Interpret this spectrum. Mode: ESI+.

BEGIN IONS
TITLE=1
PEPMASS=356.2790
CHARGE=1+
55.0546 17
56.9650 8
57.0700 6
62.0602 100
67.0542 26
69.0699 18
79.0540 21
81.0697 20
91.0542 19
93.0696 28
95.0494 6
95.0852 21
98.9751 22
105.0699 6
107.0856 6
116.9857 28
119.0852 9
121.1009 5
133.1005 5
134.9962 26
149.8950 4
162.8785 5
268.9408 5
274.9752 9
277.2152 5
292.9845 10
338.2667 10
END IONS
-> C20H38NO4+; most likely C20H37NO4 as [M+H]+. No structure assigned. Collision energy 27.5.
Annotated peaks: m/z 277.2152 C18H29O2+ loss of C2H9NO2; m/z 133.1005 C10H13+; m/z 121.1009 C9H13+; m/z 119.0852 C9H11+; m/z 107.0856 C8H11+; m/z 105.0699 C8H9+; m/z 95.0852 C7H11+; m/z 95.0494 C6H7O+; m/z 93.0696 C7H9+; m/z 91.0542 C7H7+; m/z 81.0697 C6H9+; m/z 79.0540 C6H7+; m/z 69.0699 C5H9+; m/z 67.0542 C5H7+; m/z 62.0602 C2H8NO+; m/z 57.0700 C4H9+; m/z 55.0546 C4H7+

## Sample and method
Source given for the study: Zea mays
MS platform: Q Exactive
Data set: Reference metabolome of Zea mays, several tissues, redundant spectra removed
